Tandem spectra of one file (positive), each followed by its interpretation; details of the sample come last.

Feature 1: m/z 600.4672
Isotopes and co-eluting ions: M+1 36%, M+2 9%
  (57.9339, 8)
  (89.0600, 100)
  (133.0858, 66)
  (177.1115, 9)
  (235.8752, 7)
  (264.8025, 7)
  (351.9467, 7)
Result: Polidocanol, CCCCCCCCCCCCOCCOCCOCCOCCOCCOCCOCCOCCOCCO or a close isomer (C30H62O10, [M+NH4]+). Likely class: Organooxygen compounds. RT = 65 s Collision energy 30.
Possible structures for C30H62O10 [M+NH4]+ (probability): Polidocanol, CCCCCCCCCCCCOCCOCCOCCOCCOCCOCCOCCOCCOCCO: 0.43; something else: 0.57
Peak formulas, by exact mass: 89.0600 = C4H9O2+; 133.0858 = C6H13O3+; 177.1115 = C8H17O4+

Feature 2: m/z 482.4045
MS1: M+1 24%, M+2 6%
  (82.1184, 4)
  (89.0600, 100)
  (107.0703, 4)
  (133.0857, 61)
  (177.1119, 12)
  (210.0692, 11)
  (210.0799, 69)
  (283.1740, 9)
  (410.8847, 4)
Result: Likely formula C25H52O7 ([M+NH4]+, ion C25H56NO7+). Likely class: Organooxygen compounds. RT = 106 s Collision energy 30.
Possible structures for C25H52O7 [M+NH4]+ (probability): CCCCCCCCCCCCCOCCOCCOCCOCCOCCOCCO: 0.50; something else: 0.50
Peak formulas, by exact mass: 107.0703 = C4H11O3+

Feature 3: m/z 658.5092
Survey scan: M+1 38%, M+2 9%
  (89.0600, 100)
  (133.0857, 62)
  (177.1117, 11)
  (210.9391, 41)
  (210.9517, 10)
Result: Likely formula C33H68O11 ([M+NH4]+, ion C33H72NO11+). Likely class: Organooxygen compounds. RT = 85 s Collision energy 30.
Possible structures for C33H68O11 [M+NH4]+ (probability): C13-Alcohol-10-ethoxylate, CCCCCCCCCCCCCOCCOCCOCCOCCOCCOCCOCCOCCOCCOCCO: 0.30; CC(C)CCCCCCCCCCOCCOCCOCCOCCOCCOCCOCCOCCOCCOCCO: 0.04; something else: 0.66
Peak formulas, by exact mass: 89.0600 = C4H9O2+; 133.0857 = C6H13O3+; 177.1117 = C8H17O4+

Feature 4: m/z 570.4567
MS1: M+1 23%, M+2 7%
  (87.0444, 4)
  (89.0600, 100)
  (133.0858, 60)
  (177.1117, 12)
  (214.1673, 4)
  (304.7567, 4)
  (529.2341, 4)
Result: Likely formula C29H60O9 ([M+NH4]+, ion C29H64NO9+). Likely class: Organooxygen compounds. RT = 74 s Collision energy 30.
Possible structures for C29H60O9 [M+NH4]+ (probability): CCCCCCCCCCCC(C)OCCOCCOCCOCCOCCOCCOCCOCCO: 0.26; CCCCCCCCCCCCCOCCOCCOCCOCCOCCOCCOCCOCCO: 0.14; CCCCCCCCCCC(CC)OCCOCCOCCOCCOCCOCCOCCOCCO (in silico): 0.04; CCCCCCC(CCCCCC)OCCOCCOCCOCCOCCOCCOCCOCCO (in silico): 0.03; something else: 0.53
Peak formulas, by exact mass: 87.0444 = C4H7O2+; 89.0600 = C4H9O2+; 133.0858 = C6H13O3+; 177.1117 = C8H17O4+

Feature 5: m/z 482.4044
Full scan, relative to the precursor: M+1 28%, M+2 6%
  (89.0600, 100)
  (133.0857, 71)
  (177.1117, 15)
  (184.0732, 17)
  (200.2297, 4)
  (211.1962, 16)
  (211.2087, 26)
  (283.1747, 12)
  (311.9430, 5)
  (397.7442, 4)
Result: Likely formula C25H52O7 ([M+NH4]+, ion C25H56NO7+). Likely class: Organooxygen compounds. RT = 116 s Collision energy 30.
Possible structures for C25H52O7 [M+NH4]+ (probability): CCCCCCCCCCCCCOCCOCCOCCOCCOCCOCCO: 0.30; CCCCCCCCCCCC(C)OCCOCCOCCOCCOCCOCCO (in silico): 0.04; CC(C)CCCCCCCCCCOCCOCCOCCOCCOCCOCCO: 0.03; something else: 0.63
Peak formulas, by exact mass: 283.1747 = C12H27O7+ loss of C13H29N

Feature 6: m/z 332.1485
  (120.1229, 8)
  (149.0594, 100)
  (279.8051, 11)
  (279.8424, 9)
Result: The ion is C18H22NO5+. RT = 88 s Collision energy 30.
Peak formulas, by exact mass: 149.0594 = C9H9O2+ loss of C9H13NO3

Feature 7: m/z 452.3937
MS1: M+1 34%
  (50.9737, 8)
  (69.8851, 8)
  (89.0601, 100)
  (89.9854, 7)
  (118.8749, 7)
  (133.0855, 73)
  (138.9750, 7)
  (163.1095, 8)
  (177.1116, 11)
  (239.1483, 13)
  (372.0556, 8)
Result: Likely formula C24H50O6 ([M+NH4]+, ion C24H54NO6+). Likely class: Organooxygen compounds. RT = 66 s Collision energy 30.
Possible structures for C24H50O6 [M+NH4]+ (probability): CCCCCCCCCCCCCCOCCOCCOCCOCCOCCO: 0.30; CCCCCCCCCCCCC(C)OCCOCCOCCOCCOCCO (in silico): 0.06; CCCCCCCCCCCC(CC)OCCOCCOCCOCCOCCO (in silico): 0.03; something else: 0.61
Peak formulas, by exact mass: 239.1483 = C10H23O6+

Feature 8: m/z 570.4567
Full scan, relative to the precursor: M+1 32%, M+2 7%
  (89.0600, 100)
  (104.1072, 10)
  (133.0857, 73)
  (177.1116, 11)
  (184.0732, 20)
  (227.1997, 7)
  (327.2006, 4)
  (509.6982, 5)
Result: Likely formula C29H60O9 ([M+NH4]+, ion C29H64NO9+). Likely class: Organooxygen compounds. RT = 116 s Collision energy 30.
Possible structures for C29H60O9 [M+NH4]+ (probability): CCCCCCCCCCCC(C)OCCOCCOCCOCCOCCOCCOCCOCCO: 0.26; CCCCCCCCCCCCCOCCOCCOCCOCCOCCOCCOCCOCCO: 0.14; CCCCCCCCCCC(CC)OCCOCCOCCOCCOCCOCCOCCOCCO (in silico): 0.04; CCCCCCC(CCCCCC)OCCOCCOCCOCCOCCOCCOCCOCCO (in silico): 0.03; something else: 0.53
Peak formulas, by exact mass: 89.0600 = C4H9O2+; 133.0857 = C6H13O3+; 177.1116 = C8H17O4+; 184.0732 = C9H12O4+•

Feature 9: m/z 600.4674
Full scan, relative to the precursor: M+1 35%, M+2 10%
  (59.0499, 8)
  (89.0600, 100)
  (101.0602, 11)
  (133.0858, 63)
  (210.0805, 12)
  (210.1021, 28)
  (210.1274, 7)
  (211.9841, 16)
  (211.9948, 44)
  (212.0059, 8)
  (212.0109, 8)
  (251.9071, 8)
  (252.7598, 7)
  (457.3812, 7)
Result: Polidocanol, CCCCCCCCCCCCOCCOCCOCCOCCOCCOCCOCCOCCOCCO or a close isomer (C30H62O10, [M+NH4]+). Likely class: Organooxygen compounds. RT = 76 s Collision energy 30.
Possible structures for C30H62O10 [M+NH4]+ (probability): Polidocanol, CCCCCCCCCCCCOCCOCCOCCOCCOCCOCCOCCOCCOCCO: 0.44; CCCCCCOCCOCCOCCOCCOCCOCCOCCOCCOCCOCCCCCC: 0.07; CCCCCCCOCCOCCOCCOCCOCCOCCOCCOCCOCCOCCCCC: 0.05; CCCCCCCCCCCCC(O)COCCOCCOCCOCCOCCOCCOCCOCCO: 0.04; CCCCCCCCOCCOCCOCCOCCOCCOCCOCCOCCOCCOCCCC: 0.04; something else: 0.36
Peak formulas, by exact mass: 59.0499 = C3H7O+; 89.0600 = C4H9O2+; 101.0602 = C5H9O2+; 133.0858 = C6H13O3+; 210.1274 = C15H16N+

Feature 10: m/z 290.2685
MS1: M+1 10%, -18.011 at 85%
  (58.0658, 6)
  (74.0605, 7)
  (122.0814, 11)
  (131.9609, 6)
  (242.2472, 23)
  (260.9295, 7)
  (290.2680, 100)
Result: The ion is C16H36NO3+. Likely class: Organonitrogen compounds. RT = 104 s Collision energy 30.
Possible structures for C16H35NO3 [M+H]+ (probability): N,N-bis(2-hydroxyethyl)dodecan-1-amine oxide, CCCCCCCCCCCC[N+]([O-])(CCO)CCO: 0.32; something else: 0.68
Peak formulas, by exact mass: 58.0658 = C3H8N+; 74.0605 = C3H8NO+; 122.0814 = C4H12NO3+ loss of C12H24; 242.2472 = C15H32NO+ loss of CH4O2; 290.2680 = C16H36NO3+ (precursor)

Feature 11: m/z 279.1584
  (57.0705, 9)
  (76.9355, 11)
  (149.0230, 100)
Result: The ion is C16H23O4+. Likely class: Benzene and substituted derivatives. RT = 112 s Collision energy 30.
Possible structures for C16H22O4 [M+H]+ (probability): Dibutyl phthalate, CCCCOC(=O)c1ccccc1C(=O)OCCCC: 0.32; Diisobutyl phthalate, CC(C)COC(=O)c1ccccc1C(=O)OCC(C)C: 0.11; Octyl hydrogen phthalate, CCCCCCCCOC(=O)c1ccccc1C(=O)O: 0.08; MEHP, CCCCC(CC)COC(=O)c1ccccc1C(=O)O: 0.06; something else: 0.43
Peak formulas, by exact mass: 57.0705 = C4H9+; 149.0230 = C8H5O3+ loss of C8H18O

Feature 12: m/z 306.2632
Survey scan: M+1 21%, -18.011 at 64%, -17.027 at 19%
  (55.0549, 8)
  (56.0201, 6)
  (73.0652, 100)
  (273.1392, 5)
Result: The ion is C16H36NO4+. RT = 78 s Collision energy 30.
Peak formulas, by exact mass: 55.0549 = C4H7+; 73.0652 = C4H9O+

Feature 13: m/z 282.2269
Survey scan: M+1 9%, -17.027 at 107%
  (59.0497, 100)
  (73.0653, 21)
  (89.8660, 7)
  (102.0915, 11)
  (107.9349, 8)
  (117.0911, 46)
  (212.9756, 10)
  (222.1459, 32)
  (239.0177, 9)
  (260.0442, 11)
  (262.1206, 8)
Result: The ion is C13H32NO5+. Another ion of the same compound would help confirm this. RT = 59 s Collision energy 30.
Peak formulas, by exact mass: 59.0497 = C3H7O+; 73.0653 = C4H9O+; 117.0911 = C6H13O2+ loss of C7H19NO3

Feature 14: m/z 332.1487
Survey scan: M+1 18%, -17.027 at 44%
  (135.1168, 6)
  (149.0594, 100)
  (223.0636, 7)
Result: Best ion formula, uncertain: C18H22NO5+. RT = 78 s Collision energy 30.
Peak formulas, by exact mass: 135.1168 = C10H15+ loss of C8H7NO5; 149.0594 = C9H9O2+ loss of C9H13NO3

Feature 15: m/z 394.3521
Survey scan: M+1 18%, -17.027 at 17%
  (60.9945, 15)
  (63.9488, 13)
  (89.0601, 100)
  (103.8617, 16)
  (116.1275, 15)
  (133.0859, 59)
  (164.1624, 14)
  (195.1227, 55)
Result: Likely formula C21H44O5 ([M+NH4]+, ion C21H48NO5+). Likely class: Organooxygen compounds. RT = 83 s Collision energy 30.
Possible structures for C21H44O5 [M+NH4]+ (probability): 2-[2-[2-(2-tridecoxyethoxy)ethoxy]ethoxy]ethanol, CCCCCCCCCCCCCOCCOCCOCCOCCO: 0.09; 2-[2-[2-(2-tridecan-7-yloxyethoxy)ethoxy]ethoxy]ethanol, CCCCCCC(CCCCCC)OCCOCCOCCOCCO: 0.06; CCCCCCCCCCCC(C)OCCOCCOCCOCCO (in silico): 0.04; something else: 0.81
Peak formulas, by exact mass: 195.1227 = C8H19O5+ loss of C13H29N

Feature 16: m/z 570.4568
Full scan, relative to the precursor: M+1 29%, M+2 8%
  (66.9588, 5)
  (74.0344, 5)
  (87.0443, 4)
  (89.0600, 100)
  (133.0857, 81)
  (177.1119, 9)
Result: Likely formula C29H60O9 ([M+NH4]+, ion C29H64NO9+). Likely class: Organooxygen compounds. RT = 85 s Collision energy 30.
Possible structures for C29H60O9 [M+NH4]+ (probability): CCCCCCCCCCCC(C)OCCOCCOCCOCCOCCOCCOCCOCCO: 0.26; CCCCCCCCCCCCCOCCOCCOCCOCCOCCOCCOCCOCCO: 0.14; CCCCCCCCCCC(CC)OCCOCCOCCOCCOCCOCCOCCOCCO (in silico): 0.04; CCCCCCC(CCCCCC)OCCOCCOCCOCCOCCOCCOCCOCCO (in silico): 0.03; something else: 0.53
Peak formulas, by exact mass: 87.0443 = C4H7O2+; 89.0600 = C4H9O2+; 133.0857 = C6H13O3+; 177.1119 = C8H17O4+

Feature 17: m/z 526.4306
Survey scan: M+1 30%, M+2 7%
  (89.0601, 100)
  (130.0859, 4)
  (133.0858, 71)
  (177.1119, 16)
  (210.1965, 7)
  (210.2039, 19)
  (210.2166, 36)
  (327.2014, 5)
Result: Likely formula C27H56O8 ([M+NH4]+, ion C27H60NO8+). Likely class: Organooxygen compounds. RT = 85 s Collision energy 30.
Possible structures for C27H56O8 [M+NH4]+ (probability): CCCCCCCCCCCCCOCCOCCOCCOCCOCCOCCOCCO: 0.19; CCCCCCCCCCCC(C)OCCOCCOCCOCCOCCOCCOCCO (in silico): 0.10; something else: 0.71
Peak formulas, by exact mass: 327.2014 = C14H31O8+ loss of C13H29N

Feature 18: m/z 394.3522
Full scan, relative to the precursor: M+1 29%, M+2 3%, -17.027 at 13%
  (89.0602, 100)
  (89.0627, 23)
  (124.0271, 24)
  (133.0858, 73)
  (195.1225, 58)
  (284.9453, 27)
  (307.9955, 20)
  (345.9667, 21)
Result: Likely formula C21H44O5 ([M+NH4]+, ion C21H48NO5+). Likely class: Organooxygen compounds. RT = 114 s Collision energy 30.
Possible structures for C21H44O5 [M+NH4]+ (probability): 2-[2-[2-(2-tridecoxyethoxy)ethoxy]ethoxy]ethanol, CCCCCCCCCCCCCOCCOCCOCCOCCO: 0.46; something else: 0.54
Peak formulas, by exact mass: 195.1225 = C8H19O5+ loss of C13H29N

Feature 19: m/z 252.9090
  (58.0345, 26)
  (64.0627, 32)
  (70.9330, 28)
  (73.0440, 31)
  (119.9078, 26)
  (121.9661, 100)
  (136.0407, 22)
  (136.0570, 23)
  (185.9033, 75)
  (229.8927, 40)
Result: Unassigned. RT = 88 s Collision energy 30.

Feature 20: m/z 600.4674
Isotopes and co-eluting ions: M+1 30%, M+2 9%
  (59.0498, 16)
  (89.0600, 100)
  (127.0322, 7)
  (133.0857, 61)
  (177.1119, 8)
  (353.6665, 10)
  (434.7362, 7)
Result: Polidocanol, CCCCCCCCCCCCOCCOCCOCCOCCOCCOCCOCCOCCOCCO or a close isomer (C30H62O10, [M+NH4]+). Likely class: Organooxygen compounds. RT = 86 s Collision energy 30.
Possible structures for C30H62O10 [M+NH4]+ (probability): Polidocanol, CCCCCCCCCCCCOCCOCCOCCOCCOCCOCCOCCOCCOCCO: 0.43; something else: 0.57
Peak formulas, by exact mass: 59.0498 = C3H7O+; 89.0600 = C4H9O2+; 133.0857 = C6H13O3+; 177.1119 = C8H17O4+

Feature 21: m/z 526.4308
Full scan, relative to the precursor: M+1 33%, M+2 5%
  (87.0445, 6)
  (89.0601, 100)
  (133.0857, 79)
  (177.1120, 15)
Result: Likely formula C27H56O8 ([M+NH4]+, ion C27H60NO8+). Likely class: Organooxygen compounds. RT = 106 s Collision energy 30.
Possible structures for C27H56O8 [M+NH4]+ (probability): CCCCCCCCCCCCCOCCOCCOCCOCCOCCOCCOCCO: 0.19; CCCCCCCCCCCC(C)OCCOCCOCCOCCOCCOCCOCCO (in silico): 0.10; something else: 0.71
Peak formulas, by exact mass: 87.0445 = C4H7O2+

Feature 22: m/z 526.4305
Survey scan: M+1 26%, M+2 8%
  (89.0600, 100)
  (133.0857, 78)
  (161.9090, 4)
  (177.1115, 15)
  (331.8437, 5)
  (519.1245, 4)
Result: Likely formula C27H56O8 ([M+NH4]+, ion C27H60NO8+). Likely class: Organooxygen compounds. RT = 64 s Collision energy 30.
Possible structures for C27H56O8 [M+NH4]+ (probability): CCCCCCCCCCCCCOCCOCCOCCOCCOCCOCCOCCO: 0.19; CCCCCCCCCCCC(C)OCCOCCOCCOCCOCCOCCOCCO (in silico): 0.10; something else: 0.71

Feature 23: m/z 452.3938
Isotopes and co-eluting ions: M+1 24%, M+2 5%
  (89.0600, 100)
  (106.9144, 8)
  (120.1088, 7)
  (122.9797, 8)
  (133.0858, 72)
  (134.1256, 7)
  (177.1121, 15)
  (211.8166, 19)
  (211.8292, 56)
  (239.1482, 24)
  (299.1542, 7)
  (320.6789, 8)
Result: Likely formula C24H50O6 ([M+NH4]+, ion C24H54NO6+). Likely class: Organooxygen compounds. RT = 118 s Collision energy 30.
Possible structures for C24H50O6 [M+NH4]+ (probability): CCCCCCCCCCCCCCOCCOCCOCCOCCOCCO: 0.30; CCCCCCCCCCCCC(C)OCCOCCOCCOCCOCCO (in silico): 0.06; CCCCCCCCCCCC(CC)OCCOCCOCCOCCOCCO (in silico): 0.03; something else: 0.61

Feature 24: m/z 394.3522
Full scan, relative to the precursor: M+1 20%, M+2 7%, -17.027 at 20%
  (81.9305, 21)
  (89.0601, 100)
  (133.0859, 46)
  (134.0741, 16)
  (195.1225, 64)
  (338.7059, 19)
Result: Likely formula C21H44O5 ([M+NH4]+, ion C21H48NO5+). Likely class: Organooxygen compounds. RT = 104 s Collision energy 30.
Possible structures for C21H44O5 [M+NH4]+ (probability): 2-[2-[2-(2-tridecoxyethoxy)ethoxy]ethoxy]ethanol, CCCCCCCCCCCCCOCCOCCOCCOCCO: 0.09; 2-[2-[2-(2-tridecan-7-yloxyethoxy)ethoxy]ethoxy]ethanol, CCCCCCC(CCCCCC)OCCOCCOCCOCCO: 0.06; CCCCCCCCCCCC(C)OCCOCCOCCOCCO (in silico): 0.04; something else: 0.81
Peak formulas, by exact mass: 195.1225 = C8H19O5+ loss of C13H29N

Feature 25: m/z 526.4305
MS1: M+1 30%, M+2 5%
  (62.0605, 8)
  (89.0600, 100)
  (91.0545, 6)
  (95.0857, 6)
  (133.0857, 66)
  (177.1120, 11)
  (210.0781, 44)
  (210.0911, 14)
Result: Likely formula C27H56O8 ([M+NH4]+, ion C27H60NO8+). Likely class: Organooxygen compounds. RT = 116 s Collision energy 30.
Possible structures for C27H56O8 [M+NH4]+ (probability): CCCCCCCCCCCCCOCCOCCOCCOCCOCCOCCOCCO: 0.19; CCCCCCCCCCCC(C)OCCOCCOCCOCCOCCOCCOCCO (in silico): 0.10; something else: 0.71
Peak formulas, by exact mass: 91.0545 = C7H7+; 95.0857 = C7H11+

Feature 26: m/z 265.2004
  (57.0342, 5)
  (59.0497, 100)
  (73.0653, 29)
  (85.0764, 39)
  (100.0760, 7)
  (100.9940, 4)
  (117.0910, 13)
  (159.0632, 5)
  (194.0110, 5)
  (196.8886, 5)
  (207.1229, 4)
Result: Likely formula C13H28O5 ([M+H]+, ion C13H29O5+). Likely class: Organooxygen compounds. RT = 58 s Collision energy 30.
Possible structures for C13H28O5 [M+H]+ (probability): COCC(C)OCC(C)OCC(C)OCC(C)O: 0.08; 2-[2-[2-(2-methoxypropoxy)propoxy]propoxy]propan-1-ol, COC(C)COC(C)COC(C)COC(C)CO: 0.08; something else: 0.84
Peak formulas, by exact mass: 57.0342 = C3H5O+; 59.0497 = C3H7O+; 73.0653 = C4H9O+ loss of C9H20O4; 117.0910 = C6H13O2+ loss of C7H16O3; 207.1229 = C9H19O5+ loss of C4H10

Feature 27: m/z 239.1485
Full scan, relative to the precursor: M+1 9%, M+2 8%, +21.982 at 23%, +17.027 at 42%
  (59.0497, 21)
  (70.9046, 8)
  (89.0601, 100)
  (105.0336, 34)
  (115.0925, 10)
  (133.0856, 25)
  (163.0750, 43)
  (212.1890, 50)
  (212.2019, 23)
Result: Likely formula C10H22O6 ([M+H]+, ion C10H23O6+). Likely class: Organooxygen compounds. RT = 98 s Collision energy 30.
Possible structures for C10H22O6 [M+H]+ (probability): pentaethylene glycol, OCCOCCOCCOCCOCCO: 0.30; something else: 0.70
Peak formulas, by exact mass: 59.0497 = C3H7O+ loss of C7H16O5; 89.0601 = C4H9O2+ loss of C6H14O4; 105.0336 = C7H5O+ loss of C3H18O5; 133.0856 = C6H13O3+ loss of C4H10O3

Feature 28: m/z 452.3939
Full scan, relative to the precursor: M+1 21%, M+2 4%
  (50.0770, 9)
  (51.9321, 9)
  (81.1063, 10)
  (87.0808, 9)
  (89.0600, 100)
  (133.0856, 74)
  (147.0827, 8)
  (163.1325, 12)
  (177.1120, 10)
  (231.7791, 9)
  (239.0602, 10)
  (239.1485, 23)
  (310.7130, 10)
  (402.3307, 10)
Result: Likely formula C24H50O6 ([M+NH4]+, ion C24H54NO6+). Likely class: Organooxygen compounds. RT = 97 s Collision energy 30.
Possible structures for C24H50O6 [M+NH4]+ (probability): CCCCCCCCCCCCCCOCCOCCOCCOCCOCCO: 0.30; CCCCCCCCCCCCC(C)OCCOCCOCCOCCOCCO (in silico): 0.06; CCCCCCCCCCCC(CC)OCCOCCOCCOCCOCCO (in silico): 0.03; something else: 0.61
Peak formulas, by exact mass: 87.0808 = C5H11O+; 163.1325 = C8H19O3+; 239.1485 = C10H23O6+

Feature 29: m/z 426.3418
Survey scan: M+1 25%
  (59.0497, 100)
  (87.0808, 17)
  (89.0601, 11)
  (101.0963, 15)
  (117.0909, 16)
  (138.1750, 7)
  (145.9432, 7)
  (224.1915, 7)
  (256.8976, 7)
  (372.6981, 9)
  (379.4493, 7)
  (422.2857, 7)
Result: Likely formula C21H44O7 ([M+NH4]+, ion C21H48NO7+). Likely class: Organooxygen compounds. RT = 83 s Collision energy 30.
Peak formulas, by exact mass: 59.0497 = C3H7O+; 87.0808 = C5H11O+; 89.0601 = C4H9O2+; 101.0963 = C6H13O+; 117.0909 = C6H13O2+

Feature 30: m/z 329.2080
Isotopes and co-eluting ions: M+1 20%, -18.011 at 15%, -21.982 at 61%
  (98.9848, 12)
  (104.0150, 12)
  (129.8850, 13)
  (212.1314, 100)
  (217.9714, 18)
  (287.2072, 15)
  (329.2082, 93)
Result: Unknown. RT = 89 s Collision energy 30.

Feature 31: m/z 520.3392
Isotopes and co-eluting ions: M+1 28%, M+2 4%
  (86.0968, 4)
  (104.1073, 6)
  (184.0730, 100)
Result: [M+H]+ of LPC 18:2, C26H50NO7P (rule-based lipid annotation). Double-bond position and branching are not determined. RT = 113 s Collision energy 30.
Peak formulas, by exact mass: 86.0968 = C5H12N+; 104.1073 = C5H14NO+; 184.0730 = C5H15NO4P+

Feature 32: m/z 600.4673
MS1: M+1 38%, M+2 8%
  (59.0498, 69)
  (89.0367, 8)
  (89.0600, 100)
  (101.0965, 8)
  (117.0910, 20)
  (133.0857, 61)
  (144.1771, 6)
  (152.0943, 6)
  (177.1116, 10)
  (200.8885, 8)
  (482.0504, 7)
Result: Polidocanol, CCCCCCCCCCCCOCCOCCOCCOCCOCCOCCOCCOCCOCCO or a close isomer (C30H62O10, [M+NH4]+). Likely class: Organooxygen compounds. RT = 97 s Collision energy 30.
Possible structures for C30H62O10 [M+NH4]+ (probability): Polidocanol, CCCCCCCCCCCCOCCOCCOCCOCCOCCOCCOCCOCCOCCO: 0.38; CCCCCCCCCCOCC(C)OCC(C)OCCOCCOCCOCCOCCOCCOCCO: 0.34; something else: 0.28
Peak formulas, by exact mass: 59.0498 = C3H7O+; 89.0600 = C4H9O2+; 101.0965 = C6H13O+; 117.0910 = C6H13O2+; 133.0857 = C6H13O3+; 177.1116 = C8H17O4+

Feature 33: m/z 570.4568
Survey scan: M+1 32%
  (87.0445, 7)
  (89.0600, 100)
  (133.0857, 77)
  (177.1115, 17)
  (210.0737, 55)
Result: Likely formula C29H60O9 ([M+NH4]+, ion C29H64NO9+). Likely class: Organooxygen compounds. RT = 95 s Collision energy 30.
Possible structures for C29H60O9 [M+NH4]+ (probability): CCCCCCCCCCCC(C)OCCOCCOCCOCCOCCOCCOCCOCCO: 0.26; CCCCCCCCCCCCCOCCOCCOCCOCCOCCOCCOCCOCCO: 0.14; CCCCCCCCCCC(CC)OCCOCCOCCOCCOCCOCCOCCOCCO (in silico): 0.04; CCCCCCC(CCCCCC)OCCOCCOCCOCCOCCOCCOCCOCCO (in silico): 0.03; something else: 0.53
Peak formulas, by exact mass: 87.0445 = C4H7O2+; 89.0600 = C4H9O2+; 133.0857 = C6H13O3+; 177.1115 = C8H17O4+

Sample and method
Mass spectrometer: Thermo Q Exactive HF-X Orbitrap
Preparation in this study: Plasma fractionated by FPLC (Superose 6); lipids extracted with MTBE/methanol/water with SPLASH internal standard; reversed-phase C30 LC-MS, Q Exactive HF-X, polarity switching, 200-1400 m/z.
Run type: pooled QC
Method: reversed phase C30, polarity switching
This injection: chromatography: Reversed phase; Thermo Accucore C30 (150 x 2.1 mm, 2.6 µm); material: Blood (plasma); sec fraction: QC Pool
Project: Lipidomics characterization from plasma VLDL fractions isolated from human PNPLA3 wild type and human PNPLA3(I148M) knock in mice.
